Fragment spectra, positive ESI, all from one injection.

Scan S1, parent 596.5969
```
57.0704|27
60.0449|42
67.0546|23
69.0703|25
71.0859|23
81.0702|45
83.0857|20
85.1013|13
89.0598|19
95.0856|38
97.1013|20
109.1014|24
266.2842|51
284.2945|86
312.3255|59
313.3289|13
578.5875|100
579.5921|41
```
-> Likely formula C38H77NO3 ([M+H]+, ion C38H78NO3+). Likely class: Sphingolipids. (p = 0.99). Observed at 5.8 min.
Assigned peaks: 57.0704 C4H9+; 60.0449 C2H6NO+; 67.0546 C5H7+; 69.0703 C5H9+; 71.0859 C5H11+; 81.0702 C6H9+; 83.0857 C6H11+; 85.1013 C6H13+; 95.0856 C7H11+; 97.1013 C7H13+; 109.1014 C8H13+; 266.2842 C18H36N+; 284.2945 C18H38NO+; 312.3255 C20H42NO+; 578.5875 C38H76NO2+ loss of H2O

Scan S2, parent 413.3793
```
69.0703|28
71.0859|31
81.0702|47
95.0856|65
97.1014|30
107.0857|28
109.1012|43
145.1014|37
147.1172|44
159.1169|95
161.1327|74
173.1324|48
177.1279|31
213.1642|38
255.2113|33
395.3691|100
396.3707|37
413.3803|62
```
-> Level 3: related to the [M+H-H2O]+ ion of 7alpha-Hydroxycholesterol, CC(C)CCCC(C)C1CCC2C3C(O)C=C4CC(O)CCC4(C)C3CCC12C, with +C2H4 (+28.0313 Da). Ion formula C29H49O+. Observed at 5.8 min.
Assigned peaks: 69.0703 C5H9+; 71.0859 C5H11+; 81.0702 C6H9+; 95.0856 C7H11+; 97.1014 C7H13+; 107.0857 C8H11+; 109.1012 C8H13+; 145.1014 C11H13+; 147.1172 C11H15+; 159.1169 C12H15+; 161.1327 C12H17+; 173.1324 C13H17+; 177.1279 C12H17O+; 213.1642 C16H21+; 255.2113 C19H27+; 395.3691 C29H47+ loss of H2O; 413.3803 precursor

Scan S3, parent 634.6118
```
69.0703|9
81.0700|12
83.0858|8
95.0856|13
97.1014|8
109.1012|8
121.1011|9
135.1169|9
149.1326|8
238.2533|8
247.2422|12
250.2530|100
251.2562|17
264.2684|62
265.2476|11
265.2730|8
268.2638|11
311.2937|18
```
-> Level 3: Cer 41:2;O2 | C41H79NO3 | [M+H]+. Only the total of carbons and double bonds is known. Observed at 5.8 min.
Assigned peaks: 69.0703 C5H9+; 81.0700 C6H9+; 83.0858 C6H11+; 95.0856 C7H11+; 97.1014 C7H13+; 109.1012 C8H13+; 121.1011 C9H13+; 135.1169 C10H15+; 149.1326 C11H17+; 238.2533 C16H32N+; 247.2422 C18H31+; 250.2530 C17H32N+; 264.2684 C18H34N+; 268.2638 C17H34NO+; 311.2937 C20H39O2+

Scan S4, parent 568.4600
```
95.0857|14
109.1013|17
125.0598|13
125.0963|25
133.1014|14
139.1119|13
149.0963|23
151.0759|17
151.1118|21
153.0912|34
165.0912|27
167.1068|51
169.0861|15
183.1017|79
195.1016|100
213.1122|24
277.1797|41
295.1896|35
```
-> Likely formula C33H58O6 ([M+NH4]+, ion C33H62NO6+). (p = 0.97). Observed at 5.8 min.
Assigned peaks: 95.0857 C7H11+; 109.1013 C8H13+; 125.0598 C7H9O2+; 125.0963 C8H13O+; 133.1014 C10H13+; 139.1119 C9H15O+; 149.0963 C10H13O+; 151.0759 C9H11O2+; 151.1118 C10H15O+; 153.0912 C9H13O2+; 165.0912 C10H13O2+; 167.1068 C10H15O2+; 169.0861 C9H13O3+; 183.1017 C10H15O3+; 195.1016 C11H15O3+; 213.1122 C11H17O4+; 277.1797 C17H25O3+; 295.1896 C17H27O4+

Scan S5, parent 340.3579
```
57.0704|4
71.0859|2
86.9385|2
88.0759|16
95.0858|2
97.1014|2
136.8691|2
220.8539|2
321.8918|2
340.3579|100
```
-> Likely formula C22H45NO ([M+H]+, ion C22H46NO+). (p = 0.94). Observed at 5.9 min.
Assigned peaks: 57.0704 C4H9+; 71.0859 C5H11+; 88.0759 C4H10NO+; 95.0858 C7H11+; 97.1014 C7H13+; 340.3579 precursor

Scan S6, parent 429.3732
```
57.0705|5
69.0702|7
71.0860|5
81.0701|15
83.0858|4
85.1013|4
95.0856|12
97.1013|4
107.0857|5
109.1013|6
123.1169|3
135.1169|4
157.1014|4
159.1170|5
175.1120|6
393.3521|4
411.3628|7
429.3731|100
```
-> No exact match. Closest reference: cholestan-6-oxo-3,5-diol (LMST01010126), CC(C)CCCC(C)C1CCC2C3CC(=O)C4(O)CC(O)CCC4(C)C3CCC12C ([M+H-H2O]+ 401.3414), shifted by +28.0313 (+C2H4). Ion formula C29H49O2+. The link is tentative. Observed at 5.9 min.
Assigned peaks: 57.0705 C4H9+; 69.0702 C5H9+; 71.0860 C5H11+; 81.0701 C6H9+; 83.0858 C6H11+; 85.1013 C6H13+; 95.0856 C7H11+; 97.1013 C7H13+; 107.0857 C8H11+; 109.1013 C8H13+; 123.1169 C9H15+; 135.1169 C10H15+; 157.1014 C12H13+; 159.1170 C12H15+; 175.1120 C12H15O+; 393.3521 C29H45+ loss of 2 H2O; 411.3628 C29H47O+ loss of H2O; 429.3731 precursor

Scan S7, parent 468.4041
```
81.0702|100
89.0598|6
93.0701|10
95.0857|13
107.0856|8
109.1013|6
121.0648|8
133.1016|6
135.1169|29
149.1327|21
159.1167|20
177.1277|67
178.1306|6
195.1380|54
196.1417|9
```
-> Likely formula C28H50O4 ([M+NH4]+, ion C28H54NO4+). (p = 0.93). Observed at 5.9 min.
Assigned peaks: 81.0702 C6H9+; 93.0701 C7H9+; 95.0857 C7H11+; 107.0856 C8H11+; 109.1013 C8H13+; 121.0648 C8H9O+; 133.1016 C10H13+; 135.1169 C10H15+; 149.1327 C11H17+; 159.1167 C12H15+; 177.1277 C12H17O+; 195.1380 C12H19O2+

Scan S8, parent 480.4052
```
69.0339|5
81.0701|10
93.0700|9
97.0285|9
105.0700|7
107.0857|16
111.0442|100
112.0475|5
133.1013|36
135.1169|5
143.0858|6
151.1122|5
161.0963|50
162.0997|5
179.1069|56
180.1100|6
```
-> Likely formula C29H50O4 ([M+NH4]+, ion C29H54NO4+). (p = 0.98). Observed at 6.0 min.
Assigned peaks: 69.0339 C4H5O+; 81.0701 C6H9+; 93.0700 C7H9+; 97.0285 C5H5O2+; 105.0700 C8H9+; 107.0857 C8H11+; 111.0442 C6H7O2+; 133.1013 C10H13+; 135.1169 C10H15+; 143.0858 C11H11+; 151.1122 C10H15O+; 161.0963 C11H13O+; 179.1069 C11H15O2+

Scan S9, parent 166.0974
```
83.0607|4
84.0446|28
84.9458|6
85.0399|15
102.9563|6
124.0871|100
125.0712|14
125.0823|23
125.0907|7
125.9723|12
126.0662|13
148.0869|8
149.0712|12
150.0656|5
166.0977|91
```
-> Composition C8H12N3O+; not identified further. (p = 1.00). Observed at 6.0 min.
Assigned peaks: 83.0607 C4H7N2+ loss of C4H5NO; 84.0446 C4H6NO+ loss of C4H6N2; 85.0399 C3H5N2O+ loss of C5H7N; 124.0871 C6H10N3+ loss of C2H2O; 125.0712 C6H9N2O+ loss of C2H3N; 126.0662 C5H8N3O+ loss of C3H4; 148.0869 C8H10N3+ loss of H2O; 149.0712 C8H9N2O+ loss of NH3; 150.0656 C7H8N3O+ loss of CH4; 166.0977 precursor

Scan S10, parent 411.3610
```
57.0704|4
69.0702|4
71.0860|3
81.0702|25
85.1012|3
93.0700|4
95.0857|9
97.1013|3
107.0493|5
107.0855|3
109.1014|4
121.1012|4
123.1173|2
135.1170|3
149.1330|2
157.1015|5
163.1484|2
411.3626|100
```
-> Composition C29H47O+; not identified further. Likely class: Steroids and steroid derivatives. (p = 1.00). Observed at 6.1 min.
Assigned peaks: 57.0704 C4H9+; 69.0702 C5H9+; 71.0860 C5H11+; 81.0702 C6H9+; 85.1012 C6H13+; 93.0700 C7H9+; 95.0857 C7H11+; 97.1013 C7H13+; 107.0493 C7H7O+; 107.0855 C8H11+; 109.1014 C8H13+; 121.1012 C9H13+; 123.1173 C9H15+; 135.1170 C10H15+; 149.1330 C11H17+; 157.1015 C12H13+; 163.1484 C12H19+; 411.3626 precursor

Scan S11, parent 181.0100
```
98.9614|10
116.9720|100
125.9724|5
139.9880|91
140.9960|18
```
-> Not annotated. Observed at 6.2 min.

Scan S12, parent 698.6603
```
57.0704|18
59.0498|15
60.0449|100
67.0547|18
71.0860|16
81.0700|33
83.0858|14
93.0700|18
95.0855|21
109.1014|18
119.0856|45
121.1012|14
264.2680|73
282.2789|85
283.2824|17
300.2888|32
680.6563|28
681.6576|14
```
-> Likely formula C43H87NO5 ([M+H]+, ion C43H88NO5+). Likely class: Sphingolipids. (p = 0.97). Observed at 6.2 min.
Assigned peaks: 57.0704 C4H9+; 59.0498 C3H7O+; 60.0449 C2H6NO+; 67.0547 C5H7+; 71.0860 C5H11+; 81.0700 C6H9+; 83.0858 C6H11+; 93.0700 C7H9+; 95.0855 C7H11+; 109.1014 C8H13+; 119.0856 C9H11+; 121.1012 C9H13+; 264.2680 C18H34N+; 282.2789 C18H36NO+; 300.2888 C18H38NO2+; 680.6563 C43H86NO4+ loss of H2O

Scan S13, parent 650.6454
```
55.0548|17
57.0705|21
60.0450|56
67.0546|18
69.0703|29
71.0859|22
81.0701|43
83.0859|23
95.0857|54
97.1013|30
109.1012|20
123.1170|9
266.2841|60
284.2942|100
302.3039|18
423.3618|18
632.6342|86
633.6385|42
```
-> Likely formula C42H83NO3 ([M+H]+, ion C42H84NO3+). Likely class: Sphingolipids. (p = 0.95). Observed at 6.2 min.
Assigned peaks: 55.0548 C4H7+; 57.0705 C4H9+; 60.0450 C2H6NO+; 67.0546 C5H7+; 69.0703 C5H9+; 71.0859 C5H11+; 81.0701 C6H9+; 83.0859 C6H11+; 95.0857 C7H11+; 97.1013 C7H13+; 109.1012 C8H13+; 123.1170 C9H15+; 266.2841 C18H36N+; 284.2942 C18H38NO+; 302.3039 C18H40NO2+; 632.6342 C42H82NO2+ loss of H2O

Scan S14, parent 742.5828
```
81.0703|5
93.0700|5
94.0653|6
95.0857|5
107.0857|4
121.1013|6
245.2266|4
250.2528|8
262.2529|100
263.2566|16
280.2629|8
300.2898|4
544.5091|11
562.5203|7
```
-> Lipid HexCer 36:2;O3 (C42H79NO9, [M+H]+); chains and positions are not fixed. (p = 0.96). Observed at 6.2 min.
Assigned peaks: 81.0703 C6H9+; 93.0700 C7H9+; 94.0653 C6H8N+; 95.0857 C7H11+; 107.0857 C8H11+; 121.1013 C9H13+; 245.2266 C18H29+; 250.2528 C17H32N+; 262.2529 C18H32N+; 280.2629 C18H34NO+; 300.2898 C18H38NO2+; 544.5091 C36H66NO2+; 562.5203 C36H68NO3+

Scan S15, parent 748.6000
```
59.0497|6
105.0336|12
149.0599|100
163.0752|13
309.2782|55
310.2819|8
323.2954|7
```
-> No annotation. Observed at 6.3 min.

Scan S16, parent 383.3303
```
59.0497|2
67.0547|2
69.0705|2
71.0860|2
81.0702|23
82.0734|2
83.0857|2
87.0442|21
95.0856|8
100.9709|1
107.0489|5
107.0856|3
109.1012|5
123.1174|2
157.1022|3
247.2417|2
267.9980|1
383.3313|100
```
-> Composition C27H43O+; not identified further. Likely class: Steroids and steroid derivatives. (p = 0.94). Observed at 6.3 min.
Assigned peaks: 59.0497 C3H7O+; 67.0547 C5H7+; 69.0705 C5H9+; 71.0860 C5H11+; 81.0702 C6H9+; 83.0857 C6H11+; 95.0856 C7H11+; 107.0489 C7H7O+; 107.0856 C8H11+; 109.1012 C8H13+; 123.1174 C9H15+; 157.1022 C12H13+; 247.2417 C18H31+; 383.3313 precursor
Ranked candidates for C27H42O [M+H]+: 3,5-cholestadien-7-one, CC(C)CCCC(C)C1CCC2C3C(=O)C=C4C=CCCC4(C)C3CCC12C: 21%; Cholest-4,6-Dien-3-One, CC(C)CCCC(C)C1CCC2C3C=CC4=CC(=O)CCC4(C)C3CCC12C: 10%; none of these: 69%

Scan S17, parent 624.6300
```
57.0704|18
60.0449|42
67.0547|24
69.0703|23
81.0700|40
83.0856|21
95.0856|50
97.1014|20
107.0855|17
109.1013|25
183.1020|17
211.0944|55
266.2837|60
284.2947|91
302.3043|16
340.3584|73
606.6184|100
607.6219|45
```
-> Lipid Cer 40:0;O2 (C40H81NO3, [M+H]+); chains and positions are not fixed. (p = 0.92). Observed at 6.3 min.
Assigned peaks: 57.0704 C4H9+; 60.0449 C2H6NO+; 67.0547 C5H7+; 69.0703 C5H9+; 81.0700 C6H9+; 83.0856 C6H11+; 95.0856 C7H11+; 97.1014 C7H13+; 107.0855 C8H11+; 109.1013 C8H13+; 266.2837 C18H36N+; 284.2947 C18H38NO+; 302.3043 C18H40NO2+; 340.3584 C22H46NO+; 606.6184 C40H80NO2+ loss of H2O

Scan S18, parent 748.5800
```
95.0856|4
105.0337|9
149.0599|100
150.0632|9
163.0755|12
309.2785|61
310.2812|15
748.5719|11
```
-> Unknown. Observed at 6.4 min.

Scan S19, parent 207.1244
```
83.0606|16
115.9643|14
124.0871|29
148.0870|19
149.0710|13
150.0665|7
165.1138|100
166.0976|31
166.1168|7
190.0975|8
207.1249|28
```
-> Composition C10H15N4O+; not identified further. (p = 1.00). Observed at 6.4 min.
Assigned peaks: 83.0606 C4H7N2+; 124.0871 C6H10N3+ loss of C4H5NO; 148.0870 C8H10N3+ loss of C2H5NO; 149.0710 C8H9N2O+ loss of C2H6N2; 150.0665 C7H8N3O+ loss of C3H7N; 165.1138 C8H13N4+ loss of C2H2O; 166.0976 C8H12N3O+ loss of C2H3N; 190.0975 C10H12N3O+ loss of NH3; 207.1249 precursor

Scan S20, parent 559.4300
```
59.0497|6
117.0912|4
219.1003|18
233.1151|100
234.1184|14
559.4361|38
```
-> No annotation. Observed at 6.4 min.

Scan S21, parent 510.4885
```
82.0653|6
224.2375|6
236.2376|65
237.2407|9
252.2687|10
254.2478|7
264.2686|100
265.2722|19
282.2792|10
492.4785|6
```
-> Level 3: Cer 32:1;O2 | C32H63NO3 | [M+H]+. Sum composition; the individual chains are not resolved. Observed at 6.4 min.
Assigned peaks: 82.0653 C5H8N+; 224.2375 C15H30N+; 236.2376 C16H30N+; 252.2687 C17H34N+; 254.2478 C16H32NO+; 264.2686 C18H34N+; 282.2792 C18H36NO+; 492.4785 C32H62NO2+ loss of H2O

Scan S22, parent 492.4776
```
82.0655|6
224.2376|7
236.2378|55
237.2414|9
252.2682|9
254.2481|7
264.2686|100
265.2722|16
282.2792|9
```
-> [M+H-H2O]+ of Cer 32:1;O2, C32H63NO3 (rule-based lipid annotation). Observed at 6.4 min.
Assigned peaks: 82.0655 C5H8N+; 224.2376 C15H30N+; 236.2378 C16H30N+; 252.2682 C17H34N+; 254.2481 C16H32NO+; 264.2686 C18H34N+; 282.2792 C18H36NO+

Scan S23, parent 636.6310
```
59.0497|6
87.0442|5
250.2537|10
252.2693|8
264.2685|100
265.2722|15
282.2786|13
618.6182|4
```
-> [M+H]+ of Cer 18:1;O2/23:0, C41H81NO3 (rule-based lipid annotation). Observed at 6.5 min.
Assigned peaks: 59.0497 C3H7O+; 87.0442 C4H7O2+; 250.2537 C17H32N+; 252.2693 C17H34N+; 264.2685 C18H34N+; 282.2786 C18H36NO+; 618.6182 C41H80NO2+ loss of H2O

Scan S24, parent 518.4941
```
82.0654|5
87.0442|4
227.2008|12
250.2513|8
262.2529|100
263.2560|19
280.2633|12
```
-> Likely formula C34H65NO3 ([M+H-H2O]+, ion C34H64NO2+). Likely class: Sphingolipids. (p = 0.96). Observed at 6.5 min.
Assigned peaks: 82.0654 C5H8N+; 87.0442 C4H7O2+; 227.2008 C14H27O2+; 262.2529 C18H32N+; 280.2633 C18H34NO+

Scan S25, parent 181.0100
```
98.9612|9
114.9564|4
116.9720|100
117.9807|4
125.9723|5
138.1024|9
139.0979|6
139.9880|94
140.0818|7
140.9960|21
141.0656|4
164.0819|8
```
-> Unknown. Observed at 6.5 min.

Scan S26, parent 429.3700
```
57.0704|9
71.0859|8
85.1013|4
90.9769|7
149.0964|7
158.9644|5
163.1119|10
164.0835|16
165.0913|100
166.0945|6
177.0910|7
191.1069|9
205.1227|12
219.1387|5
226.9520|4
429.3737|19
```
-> Composition C29H49O2+; not identified further. Likely class: Prenol lipids. (p = 0.98). Observed at 6.6 min.
Assigned peaks: 57.0704 C4H9+; 71.0859 C5H11+; 85.1013 C6H13+; 149.0964 C10H13O+; 163.1119 C11H15O+; 164.0835 C10H12O2+•; 165.0913 C10H13O2+; 177.0910 C11H13O2+; 191.1069 C12H15O2+; 205.1227 C13H17O2+; 219.1387 C14H19O2+; 429.3737 precursor
Ranked candidates for C29H48O2 [M+H]+: Cc1c(C)c2c(c(C)c1O)CCC(C)(C=CCC(C)CCCC(C)CCCC(C)C)O2: 26%; none of these: 74%

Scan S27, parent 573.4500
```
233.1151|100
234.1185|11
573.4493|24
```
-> No annotation. Observed at 6.6 min.

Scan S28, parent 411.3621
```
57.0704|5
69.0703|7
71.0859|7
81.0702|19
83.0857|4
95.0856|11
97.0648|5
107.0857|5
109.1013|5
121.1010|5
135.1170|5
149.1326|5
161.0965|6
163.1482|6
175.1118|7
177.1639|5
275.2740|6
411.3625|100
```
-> Composition C29H47O+; not identified further. Likely class: Steroids and steroid derivatives. (p = 0.99). Observed at 6.7 min.
Assigned peaks: 57.0704 C4H9+; 69.0703 C5H9+; 71.0859 C5H11+; 81.0702 C6H9+; 83.0857 C6H11+; 95.0856 C7H11+; 97.0648 C6H9O+; 107.0857 C8H11+; 109.1013 C8H13+; 121.1010 C9H13+; 135.1170 C10H15+; 149.1326 C11H17+; 161.0965 C11H13O+; 163.1482 C12H19+; 175.1118 C12H15O+; 177.1639 C13H21+; 275.2740 C20H35+; 411.3625 precursor
Ranked candidates for C29H46O [M+H]+: Stigmasta-4,6-dien-3-one, CCC(CCC(C)C1CCC2C3C=CC4=CC(=O)CCC4(C)C3CCC12C)C(C)C: 28%; Stigmasta-3,5-dien-7-one, CCC(CCC(C)C1CCC2C3C(=O)C=C4C=CCCC4(C)C3CCC12C)C(C)C: 8%; 2,4-Methylene cholesterol, C=C1CC2(C)C(=CCC3C2CCC2(C)C(C(C)CCCC(C)C)CCC32)C(=C)C1O: 3%; none of these: 61%

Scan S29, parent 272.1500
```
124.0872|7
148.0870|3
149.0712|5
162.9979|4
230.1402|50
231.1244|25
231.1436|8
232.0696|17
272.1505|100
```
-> Not annotated. Observed at 6.7 min.

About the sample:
Sample origin: Homo sapiens
Mass spectrometer: Q Exactive
Material: feces
Time: day 5
Method: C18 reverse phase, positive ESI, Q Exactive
Extract: ethanol-water (9:1)
